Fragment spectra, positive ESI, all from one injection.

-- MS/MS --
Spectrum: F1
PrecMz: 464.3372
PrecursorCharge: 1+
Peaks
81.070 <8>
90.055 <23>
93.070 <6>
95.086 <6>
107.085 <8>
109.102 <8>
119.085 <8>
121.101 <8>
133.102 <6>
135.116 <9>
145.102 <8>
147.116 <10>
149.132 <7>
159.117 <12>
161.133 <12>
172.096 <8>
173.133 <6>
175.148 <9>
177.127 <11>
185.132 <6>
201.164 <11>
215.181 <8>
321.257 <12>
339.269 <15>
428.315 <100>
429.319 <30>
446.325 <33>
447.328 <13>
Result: C27H46NO5+; most likely C27H45NO5 as [M+H]+. No structure assigned. Confidence 0.97. It comes off at 514 s.
Annotated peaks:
- m/z 81.070 C6H9+
- m/z 90.055 C3H8NO2+
- m/z 93.070 C7H9+
- m/z 95.086 C7H11+
- m/z 107.085 C8H11+
- m/z 109.102 C8H13+
- m/z 119.085 C9H11+
- m/z 121.101 C9H13+
- m/z 133.102 C10H13+
- m/z 135.116 C10H15+
- m/z 147.116 C11H15+
- m/z 149.132 C11H17+
- m/z 159.117 C12H15+
- m/z 161.133 C12H17+
- m/z 172.096 C8H14NO3+
- m/z 173.133 C13H17+
- m/z 175.148 C13H19+
- m/z 177.127 C12H17O+
- m/z 185.132 C14H17+
- m/z 201.164 C15H21+
- m/z 321.257 C24H33+
- m/z 428.315 C27H42NO3+ loss of 2 H2O
- m/z 446.325 C27H44NO4+ loss of H2O

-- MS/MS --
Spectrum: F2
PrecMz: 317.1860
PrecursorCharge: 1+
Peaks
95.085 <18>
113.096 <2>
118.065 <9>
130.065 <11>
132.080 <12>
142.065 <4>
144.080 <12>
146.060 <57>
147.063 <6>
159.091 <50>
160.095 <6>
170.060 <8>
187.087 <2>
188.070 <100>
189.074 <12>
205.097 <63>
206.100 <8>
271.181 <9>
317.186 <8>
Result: The ion is C18H25N2O3+. Class: Carboxylic acids and derivatives. Confidence 1.00. It comes off at 515 s.
Annotated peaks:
- m/z 95.085 C7H11+
- m/z 118.065 C8H8N+
- m/z 130.065 C9H8N+
- m/z 132.080 C9H10N+
- m/z 142.065 C10H8N+
- m/z 144.080 C10H10N+
- m/z 146.060 C9H8NO+
- m/z 159.091 C10H11N2+
- m/z 170.060 C11H8NO+
- m/z 188.070 C11H10NO2+
- m/z 205.097 C11H13N2O2+
- m/z 271.181 C17H23N2O+ loss of CH2O2
- m/z 317.186 precursor

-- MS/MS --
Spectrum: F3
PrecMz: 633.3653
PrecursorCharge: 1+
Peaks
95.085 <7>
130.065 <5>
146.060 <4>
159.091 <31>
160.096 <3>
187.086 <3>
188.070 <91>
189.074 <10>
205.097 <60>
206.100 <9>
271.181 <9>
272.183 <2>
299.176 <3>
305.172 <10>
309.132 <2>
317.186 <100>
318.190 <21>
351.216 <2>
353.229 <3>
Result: The ion is C36H49N4O6+. Confidence 0.98. It comes off at 517 s.
Annotated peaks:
- m/z 95.085 C7H11+
- m/z 130.065 C9H8N+
- m/z 159.091 C10H11N2+
- m/z 188.070 C11H10NO2+
- m/z 205.097 C11H13N2O2+
- m/z 271.181 C17H23N2O+
- m/z 305.172 C16H23N3O3+•
- m/z 317.186 C18H25N2O3+

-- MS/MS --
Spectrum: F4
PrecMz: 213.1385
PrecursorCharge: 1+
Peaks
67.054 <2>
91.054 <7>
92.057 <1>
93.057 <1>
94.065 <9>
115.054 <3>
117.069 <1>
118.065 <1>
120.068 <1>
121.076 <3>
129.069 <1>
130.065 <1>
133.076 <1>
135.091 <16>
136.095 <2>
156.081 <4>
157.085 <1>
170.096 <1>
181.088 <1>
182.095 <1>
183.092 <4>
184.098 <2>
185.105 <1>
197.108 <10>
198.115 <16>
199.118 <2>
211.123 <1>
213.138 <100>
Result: C14H17N2+; most likely C14H16N2 as [M+H]+. No structure assigned. Class: Diazines. Confidence 0.98. It comes off at 518 s.
Annotated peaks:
- m/z 67.054 C5H7+
- m/z 91.054 C7H7+
- m/z 94.065 C6H8N+
- m/z 115.054 C9H7+ loss of C5H10N2
- m/z 117.069 C9H9+ loss of C5H8N2
- m/z 121.076 C7H9N2+ loss of C7H8
- m/z 130.065 C9H8N+ loss of C5H9N
- m/z 133.076 C8H9N2+ loss of C6H8
- m/z 135.091 C8H11N2+ loss of C6H6
- m/z 156.081 C11H10N+ loss of C3H7N
- m/z 170.096 C12H12N+ loss of C2H5N
- m/z 183.092 C12H11N2+ loss of C2H6
- m/z 197.108 C13H13N2+ loss of CH4
- m/z 198.115 C13H14N2+•
- m/z 213.138 precursor

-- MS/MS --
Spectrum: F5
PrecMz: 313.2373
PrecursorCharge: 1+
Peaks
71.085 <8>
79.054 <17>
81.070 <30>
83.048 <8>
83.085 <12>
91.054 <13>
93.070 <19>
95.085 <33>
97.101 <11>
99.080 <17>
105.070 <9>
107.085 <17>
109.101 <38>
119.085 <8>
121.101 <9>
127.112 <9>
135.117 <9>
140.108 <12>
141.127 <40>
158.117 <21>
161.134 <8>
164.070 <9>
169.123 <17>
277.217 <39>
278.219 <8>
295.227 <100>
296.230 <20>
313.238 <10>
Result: The ion is C18H33O4+. Confidence 1.00. It comes off at 525 s.
Annotated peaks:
- m/z 71.085 C5H11+
- m/z 79.054 C6H7+
- m/z 81.070 C6H9+
- m/z 83.048 C5H7O+
- m/z 83.085 C6H11+
- m/z 91.054 C7H7+
- m/z 93.070 C7H9+
- m/z 95.085 C7H11+
- m/z 97.101 C7H13+
- m/z 99.080 C6H11O+
- m/z 105.070 C8H9+
- m/z 107.085 C8H11+
- m/z 109.101 C8H13+
- m/z 119.085 C9H11+
- m/z 121.101 C9H13+
- m/z 127.112 C8H15O+
- m/z 135.117 C10H15+
- m/z 141.127 C9H17O+
- m/z 169.123 C10H17O2+
- m/z 277.217 C18H29O2+ loss of 2 H2O
- m/z 295.227 C18H31O3+ loss of H2O
- m/z 313.238 precursor

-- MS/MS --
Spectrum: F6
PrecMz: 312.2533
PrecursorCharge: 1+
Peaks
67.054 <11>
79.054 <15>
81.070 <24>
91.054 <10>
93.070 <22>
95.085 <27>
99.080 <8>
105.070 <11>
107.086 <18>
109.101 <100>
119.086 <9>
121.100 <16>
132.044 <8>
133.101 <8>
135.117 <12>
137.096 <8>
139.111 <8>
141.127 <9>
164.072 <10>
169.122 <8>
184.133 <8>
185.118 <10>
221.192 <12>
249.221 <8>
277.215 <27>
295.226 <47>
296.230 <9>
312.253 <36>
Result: The ion is C18H34NO3+. Confidence 1.00. It comes off at 529 s.
Annotated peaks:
- m/z 67.054 C5H7+
- m/z 79.054 C6H7+
- m/z 81.070 C6H9+
- m/z 91.054 C7H7+
- m/z 93.070 C7H9+
- m/z 95.085 C7H11+
- m/z 99.080 C6H11O+
- m/z 105.070 C8H9+
- m/z 107.086 C8H11+
- m/z 109.101 C8H13+
- m/z 119.086 C9H11+
- m/z 121.100 C9H13+
- m/z 133.101 C10H13+
- m/z 135.117 C10H15+
- m/z 137.096 C9H13O+
- m/z 139.111 C9H15O+
- m/z 141.127 C9H17O+
- m/z 169.122 C10H17O2+
- m/z 184.133 C10H18NO2+
- m/z 249.221 C17H29O+ loss of CH5NO2
- m/z 277.215 C18H29O2+ loss of H2O + NH3
- m/z 295.226 C18H31O3+ loss of NH3
- m/z 312.253 precursor

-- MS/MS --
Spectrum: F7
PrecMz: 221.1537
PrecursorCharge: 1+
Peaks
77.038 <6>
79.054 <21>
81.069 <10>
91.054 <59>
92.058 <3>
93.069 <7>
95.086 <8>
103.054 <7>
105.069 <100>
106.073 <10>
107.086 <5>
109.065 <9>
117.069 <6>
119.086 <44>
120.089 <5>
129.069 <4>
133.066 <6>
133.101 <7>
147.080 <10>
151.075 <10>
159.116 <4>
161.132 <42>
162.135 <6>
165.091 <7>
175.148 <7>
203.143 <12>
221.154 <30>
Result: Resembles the [M+H-H2O]+ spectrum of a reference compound (CC(=CCCC1(C)C2CCC(C2)C1(C)O)C(=O)O, m/z 235.1693); the precursor differs by -CH2. That gives C14H21O2+. The formula is firmer than the structure. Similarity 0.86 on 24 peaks. It comes off at 540 s.
Annotated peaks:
- m/z 77.038 C6H5+
- m/z 79.054 C6H7+
- m/z 81.069 C6H9+
- m/z 91.054 C7H7+
- m/z 93.069 C7H9+
- m/z 95.086 C7H11+
- m/z 103.054 C8H7+
- m/z 105.069 C8H9+
- m/z 107.086 C8H11+
- m/z 109.065 C7H9O+
- m/z 117.069 C9H9+
- m/z 119.086 C9H11+
- m/z 133.101 C10H13+ loss of C4H8O2
- m/z 147.080 C10H11O+ loss of C4H10O
- m/z 151.075 C9H11O2+ loss of C5H10
- m/z 159.116 C12H15+ loss of C2H6O2
- m/z 161.132 C12H17+ loss of C2H4O2
- m/z 165.091 C10H13O2+ loss of C4H8
- m/z 175.148 C13H19+ loss of CH2O2
- m/z 203.143 C14H19O+ loss of H2O
- m/z 221.154 precursor

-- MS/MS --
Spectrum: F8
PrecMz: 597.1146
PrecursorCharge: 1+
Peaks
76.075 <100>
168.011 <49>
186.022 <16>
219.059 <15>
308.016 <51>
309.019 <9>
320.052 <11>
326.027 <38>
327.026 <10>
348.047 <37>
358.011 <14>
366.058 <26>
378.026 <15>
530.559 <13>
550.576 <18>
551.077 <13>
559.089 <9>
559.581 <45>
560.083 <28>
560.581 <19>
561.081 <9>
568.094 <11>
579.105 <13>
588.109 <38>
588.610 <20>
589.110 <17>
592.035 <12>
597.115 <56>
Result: Formula only (level 4): C18H19F3N8O12, [M+H]+. It comes off at 552 s.
Annotated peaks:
- m/z 76.075 C3H10NO+
- m/z 560.083 C18H15F3N8O10+•
- m/z 579.105 C18H18F3N8O11+ loss of H2O
- m/z 597.115 precursor

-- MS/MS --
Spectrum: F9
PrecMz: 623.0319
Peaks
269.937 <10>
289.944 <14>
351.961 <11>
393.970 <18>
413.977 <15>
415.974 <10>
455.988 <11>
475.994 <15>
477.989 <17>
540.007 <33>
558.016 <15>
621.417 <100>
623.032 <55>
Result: Unknown. It comes off at 557 s.

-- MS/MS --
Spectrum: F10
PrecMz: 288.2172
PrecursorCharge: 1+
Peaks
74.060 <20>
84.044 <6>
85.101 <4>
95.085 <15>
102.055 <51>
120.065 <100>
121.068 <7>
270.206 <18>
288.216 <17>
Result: The ion is C15H30NO4+. Confidence 1.00. It comes off at 562 s.
Annotated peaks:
- m/z 74.060 C3H8NO+
- m/z 84.044 C4H6NO+
- m/z 85.101 C6H13+
- m/z 95.085 C7H11+
- m/z 102.055 C4H8NO2+
- m/z 120.065 C4H10NO3+
- m/z 270.206 C15H28NO3+ loss of H2O
- m/z 288.216 precursor

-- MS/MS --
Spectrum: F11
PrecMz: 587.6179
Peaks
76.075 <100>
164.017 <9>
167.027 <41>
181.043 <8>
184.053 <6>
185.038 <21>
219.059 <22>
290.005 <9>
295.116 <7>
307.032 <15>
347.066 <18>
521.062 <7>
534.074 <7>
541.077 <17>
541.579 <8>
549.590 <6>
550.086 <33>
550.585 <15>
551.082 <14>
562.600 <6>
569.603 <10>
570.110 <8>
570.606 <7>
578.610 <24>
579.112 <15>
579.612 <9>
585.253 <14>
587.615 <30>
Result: No annotation. It comes off at 566 s.

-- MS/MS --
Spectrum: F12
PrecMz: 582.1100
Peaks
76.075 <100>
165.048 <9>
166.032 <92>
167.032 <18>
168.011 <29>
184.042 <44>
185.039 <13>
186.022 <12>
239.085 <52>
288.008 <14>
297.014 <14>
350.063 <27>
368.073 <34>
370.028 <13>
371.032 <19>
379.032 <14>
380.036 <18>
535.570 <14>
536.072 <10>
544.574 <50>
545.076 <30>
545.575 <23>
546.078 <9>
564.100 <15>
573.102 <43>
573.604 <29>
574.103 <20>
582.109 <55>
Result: Unknown. It comes off at 572 s.

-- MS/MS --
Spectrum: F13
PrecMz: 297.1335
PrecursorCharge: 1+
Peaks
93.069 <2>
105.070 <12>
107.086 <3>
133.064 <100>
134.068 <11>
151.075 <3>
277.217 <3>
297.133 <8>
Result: C15H21O6+; most likely C15H20O6 as [M+H]+. No structure assigned. Confidence 0.92. It comes off at 575 s.
Annotated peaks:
- m/z 105.070 C8H9+
- m/z 133.064 C9H9O+
- m/z 297.133 precursor

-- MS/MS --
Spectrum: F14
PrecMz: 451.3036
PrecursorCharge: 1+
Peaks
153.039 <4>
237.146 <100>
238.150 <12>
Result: The ion is C24H44NaO6+. Confidence 0.99. It comes off at 578 s.
Annotated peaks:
- m/z 237.146 C12H22NaO3+

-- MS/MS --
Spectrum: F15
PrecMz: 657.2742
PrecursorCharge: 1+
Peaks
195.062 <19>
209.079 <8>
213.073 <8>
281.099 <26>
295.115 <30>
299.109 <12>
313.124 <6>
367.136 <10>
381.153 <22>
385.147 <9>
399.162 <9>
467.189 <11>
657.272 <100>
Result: C29H46NaO15+; most likely C29H46O15 as [M+Na]+. No structure assigned. Confidence 0.98. It comes off at 580 s.
Annotated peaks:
- m/z 195.062 C8H12NaO4+
- m/z 209.079 C9H14NaO4+
- m/z 213.073 C8H14NaO5+
- m/z 281.099 C12H18NaO6+
- m/z 295.115 C13H20NaO6+
- m/z 299.109 C12H20NaO7+
- m/z 313.124 C13H22NaO7+
- m/z 367.136 C16H24NaO8+
- m/z 381.153 C19H25O8+
- m/z 385.147 C16H26NaO9+
- m/z 399.162 C17H28NaO9+
- m/z 467.189 C21H32NaO10+
- m/z 657.272 precursor
Possible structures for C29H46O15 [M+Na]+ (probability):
- 18% COC(=O)CC(C)OC(=O)CC(C)OC(=O)CC(C)OC(=O)CC(C)OC(=O)CC(C)OC(=O)CC(C)OC(=O)CC(C)O (in silico)
- 82% other

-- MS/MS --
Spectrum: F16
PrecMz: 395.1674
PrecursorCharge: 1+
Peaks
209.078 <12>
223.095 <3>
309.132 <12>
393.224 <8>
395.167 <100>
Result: The ion is C18H28NaO8+. Confidence 0.98. It comes off at 583 s.
Annotated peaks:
- m/z 209.078 C9H14NaO4+
- m/z 223.095 C12H15O4+
- m/z 309.132 C16H21O6+ loss of C2H7NaO2
- m/z 395.167 precursor

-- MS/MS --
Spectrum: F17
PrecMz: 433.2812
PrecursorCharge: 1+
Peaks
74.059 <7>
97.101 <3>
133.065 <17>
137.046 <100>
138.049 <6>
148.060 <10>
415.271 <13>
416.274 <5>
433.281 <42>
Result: Ion formula probably C23H37N4O4+. Confidence 0.61. It comes off at 585 s.
Annotated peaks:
- m/z 74.059 C3H8NO+
- m/z 133.065 C9H9O+
- m/z 137.046 C5H5N4O+
- m/z 148.060 C5H10NO4+
- m/z 415.271 C23H35N4O3+ loss of H2O
- m/z 433.281 precursor

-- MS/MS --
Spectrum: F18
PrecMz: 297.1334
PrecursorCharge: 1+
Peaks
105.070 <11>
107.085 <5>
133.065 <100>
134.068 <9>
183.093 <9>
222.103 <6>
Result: C15H21O6+; most likely C15H20O6 as [M+H]+. No structure assigned. Confidence 0.91. It comes off at 596 s.
Annotated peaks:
- m/z 105.070 C8H9+
- m/z 107.085 C8H11+
- m/z 133.065 C9H9O+

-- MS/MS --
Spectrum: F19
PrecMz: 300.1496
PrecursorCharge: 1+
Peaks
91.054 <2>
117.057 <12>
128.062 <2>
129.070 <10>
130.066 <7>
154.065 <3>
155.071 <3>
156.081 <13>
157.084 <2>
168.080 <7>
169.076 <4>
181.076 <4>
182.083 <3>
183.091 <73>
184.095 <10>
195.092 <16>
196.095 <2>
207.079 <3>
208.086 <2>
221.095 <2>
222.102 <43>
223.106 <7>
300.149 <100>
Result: C20H18N3+; most likely C20H17N3 as [M+H]+. No structure assigned. Confidence 0.99. It comes off at 600 s.
Annotated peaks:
- m/z 117.057 C8H7N+•
- m/z 129.070 C10H9+
- m/z 130.066 C9H8N+
- m/z 156.081 C11H10N+
- m/z 168.080 C12H10N+
- m/z 169.076 C11H9N2+
- m/z 181.076 C12H9N2+
- m/z 183.091 C12H11N2+
- m/z 195.092 C13H11N2+
- m/z 222.102 C14H12N3+ loss of C6H6
- m/z 300.149 precursor
Possible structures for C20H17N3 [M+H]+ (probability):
- 22% c1ccc(Cc2cnc(Cc3c[nH]c4ccccc34)cn2)cc1 (in silico)
- 78% other

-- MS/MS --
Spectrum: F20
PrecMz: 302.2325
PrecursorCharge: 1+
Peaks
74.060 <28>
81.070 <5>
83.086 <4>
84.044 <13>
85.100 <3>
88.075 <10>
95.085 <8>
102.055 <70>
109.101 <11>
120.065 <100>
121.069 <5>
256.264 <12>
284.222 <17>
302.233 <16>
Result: C16H32NO4+; most likely C16H31NO4 as [M+H]+. No structure assigned. Confidence 0.99. It comes off at 610 s.
Annotated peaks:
- m/z 74.060 C3H8NO+
- m/z 81.070 C6H9+
- m/z 84.044 C4H6NO+
- m/z 88.075 C4H10NO+
- m/z 95.085 C7H11+
- m/z 102.055 C4H8NO2+
- m/z 109.101 C8H13+
- m/z 120.065 C4H10NO3+
- m/z 284.222 C16H30NO3+ loss of H2O
- m/z 302.233 precursor
Possible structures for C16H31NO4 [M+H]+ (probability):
- 21% Thr-C12:0, CCCCCCCCCCCC(=O)NC(C(=O)O)C(C)O
- 79% other

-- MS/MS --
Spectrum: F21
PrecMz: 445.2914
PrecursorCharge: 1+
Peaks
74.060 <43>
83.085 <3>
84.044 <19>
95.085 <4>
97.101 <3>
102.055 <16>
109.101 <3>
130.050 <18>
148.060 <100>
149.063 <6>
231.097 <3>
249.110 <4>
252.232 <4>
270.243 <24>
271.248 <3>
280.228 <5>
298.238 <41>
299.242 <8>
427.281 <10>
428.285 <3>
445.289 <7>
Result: C22H41N2O7+; most likely C22H40N2O7 as [M+H]+. No structure assigned. Confidence 1.00. It comes off at 617 s.
Annotated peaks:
- m/z 74.060 C3H8NO+
- m/z 84.044 C4H6NO+
- m/z 95.085 C7H11+
- m/z 102.055 C4H8NO2+
- m/z 130.050 C5H8NO3+
- m/z 148.060 C5H10NO4+
- m/z 270.243 C16H32NO2+
- m/z 298.238 C17H32NO3+
- m/z 445.289 precursor

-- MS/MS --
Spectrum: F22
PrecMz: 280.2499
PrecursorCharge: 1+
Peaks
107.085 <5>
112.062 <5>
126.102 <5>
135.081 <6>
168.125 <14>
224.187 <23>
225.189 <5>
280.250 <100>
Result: C15H30N5+; most likely C15H29N5 as [M+H]+. No structure assigned. Confidence 0.97. It comes off at 619 s.
Annotated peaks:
- m/z 107.085 C8H11+
- m/z 126.102 C6H12N3+
- m/z 168.125 C7H14N5+
- m/z 224.187 C11H22N5+ loss of C4H8
- m/z 280.250 precursor

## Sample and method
MS platform: impact II
Sample: run type: blank; method: positive mode, impact II
Study: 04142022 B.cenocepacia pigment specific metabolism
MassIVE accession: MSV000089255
